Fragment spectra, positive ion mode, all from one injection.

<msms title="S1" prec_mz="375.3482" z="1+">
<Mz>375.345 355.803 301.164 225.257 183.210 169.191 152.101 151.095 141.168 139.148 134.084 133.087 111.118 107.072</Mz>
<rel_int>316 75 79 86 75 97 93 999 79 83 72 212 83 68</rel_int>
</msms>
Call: Ion C22H47O4+, likely [M+H]+ of C22H46O4; structure open. Estimated probability 0.96. Elutes at 8.1 min.
Possible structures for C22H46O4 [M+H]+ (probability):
2-[2-(2-hexadecoxyethoxy)ethoxy]ethanol, CCCCCCCCCCCCCCCCOCCOCCOCCO (52%)
2-[2-[2-(2-hexyldecoxy)ethoxy]ethoxy]ethanol, CCCCCCCCC(CCCCCC)COCCOCCOCCO (5%)
not listed (43%)
Peak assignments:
111.118 = C8H15+
139.148 = C10H19+
151.095 = C6H15O4+
183.210 = C13H27+ (loss of C9H20O4)
225.257 = C16H33+ (loss of C6H14O4)
375.345 = C22H47O4+ precursor

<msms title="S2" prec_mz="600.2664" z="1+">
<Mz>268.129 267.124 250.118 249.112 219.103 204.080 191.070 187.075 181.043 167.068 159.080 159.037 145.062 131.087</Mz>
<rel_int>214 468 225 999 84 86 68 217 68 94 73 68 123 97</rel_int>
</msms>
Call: The ion is C28H42NO13+. Estimated probability 1.00. Elutes at 2.7 min.
Peak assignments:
159.080 = C11H11O+
167.068 = C9H11O3+
187.075 = C12H11O2+
191.070 = C11H11O3+
204.080 = C15H10N+
249.112 = C14H17O4+

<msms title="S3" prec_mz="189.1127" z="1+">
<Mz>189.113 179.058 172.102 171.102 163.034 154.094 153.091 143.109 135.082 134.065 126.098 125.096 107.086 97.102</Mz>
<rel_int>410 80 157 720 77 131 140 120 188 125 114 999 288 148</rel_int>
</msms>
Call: Ion C9H17O4+, likely [M+H]+ of C9H16O4; structure open. Estimated probability 0.93. Elutes at 3.0 min.
Possible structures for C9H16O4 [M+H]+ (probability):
Azelaic acid, O=C(O)CCCCCCCC(=O)O (38%)
not listed (62%)
Peak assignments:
97.102 = C7H13+ (loss of C2H4O4)
107.086 = C8H11+ (loss of CH6O4)
125.096 = C8H13O+ (loss of CH2O2 + H2O)
153.091 = C9H13O2+ (loss of 2 H2O)
171.102 = C9H15O3+ (loss of H2O)
189.113 = C9H17O4+ precursor

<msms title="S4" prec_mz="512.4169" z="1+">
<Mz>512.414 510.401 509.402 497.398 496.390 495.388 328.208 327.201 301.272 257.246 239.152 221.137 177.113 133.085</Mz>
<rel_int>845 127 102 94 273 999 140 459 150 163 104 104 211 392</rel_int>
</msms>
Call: Ion C26H58NO8+, likely [M+NH4]+ of C26H54O8; structure open. Class: Organooxygen compounds. Estimated probability 0.94. Elutes at 6.7 min.
Possible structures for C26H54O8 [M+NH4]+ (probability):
Dodecylheptaglycol, CCCCCCCCCCCCOCCOCCOCCOCCOCCOCCOCCO (42%)
not listed (58%)
Peak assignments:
133.085 = C6H13O3+
177.113 = C8H17O4+
221.137 = C10H21O5+
257.246 = C16H33O2+
327.201 = C14H31O8+ (loss of C12H27N)
495.388 = C26H55O8+ (loss of NH3)
512.414 = C26H58NO8+ precursor

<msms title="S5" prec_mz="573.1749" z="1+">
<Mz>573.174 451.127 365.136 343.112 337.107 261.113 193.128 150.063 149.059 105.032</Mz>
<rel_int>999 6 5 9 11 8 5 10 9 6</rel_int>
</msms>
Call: Ion C30H30NaO10+, likely [M+Na]+ of C30H30O10; structure open. Class: Benzene and substituted derivatives. This ion alone may not settle the call. Estimated probability 0.92. Elutes at 6.0 min.
Peak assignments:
149.059 = C9H9O2+
261.113 = C15H17O4+
573.174 = C30H30NaO10+ precursor

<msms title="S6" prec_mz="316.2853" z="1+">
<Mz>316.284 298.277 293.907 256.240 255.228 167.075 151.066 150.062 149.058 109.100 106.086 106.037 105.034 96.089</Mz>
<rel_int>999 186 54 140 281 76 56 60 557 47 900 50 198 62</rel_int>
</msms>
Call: Ion C18H38NO3+, likely [M+H]+ of C18H37NO3; structure open. Class: Fatty Acyls. Estimated probability 0.96. Elutes at 5.9 min.
Possible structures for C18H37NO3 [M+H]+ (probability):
N,N-bis(2-hydroxyethyl)tetradecanamide, CCCCCCCCCCCCCC(=O)N(CCO)CCO (38%)
not listed (62%)
Peak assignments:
106.086 = C4H12NO2+
109.100 = C8H13+
255.228 = C16H31O2+ (loss of C2H7NO)
316.284 = C18H38NO3+ precursor

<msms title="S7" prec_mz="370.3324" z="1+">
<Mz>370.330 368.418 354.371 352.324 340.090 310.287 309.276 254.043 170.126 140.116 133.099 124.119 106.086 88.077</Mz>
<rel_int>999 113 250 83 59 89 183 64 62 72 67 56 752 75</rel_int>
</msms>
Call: The ion is C22H44NO3+. Estimated probability 0.92. Elutes at 6.8 min.
Peak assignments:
106.086 = C4H12NO2+
133.099 = C10H13+
309.276 = C20H37O2+ (loss of C2H7NO)
370.330 = C22H44NO3+ precursor

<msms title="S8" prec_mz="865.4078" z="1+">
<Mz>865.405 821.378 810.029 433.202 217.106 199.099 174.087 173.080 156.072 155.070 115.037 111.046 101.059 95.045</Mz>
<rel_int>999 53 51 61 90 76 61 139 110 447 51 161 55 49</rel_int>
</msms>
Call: The ion is C40H65O20+. This ion alone may not settle the call. Estimated probability 0.92. Elutes at 5.3 min.
Peak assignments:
101.059 = C5H9O2+
115.037 = C5H7O3+
155.070 = C8H11O3+
173.080 = C8H13O4+
217.106 = C10H17O5+
821.378 = C38H61O19+ (loss of C2H4O)
865.405 = C40H65O20+ precursor

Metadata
Organism or sample type: Homo sapiens
Instrument: maXis
This injection: material: skin swab
Title: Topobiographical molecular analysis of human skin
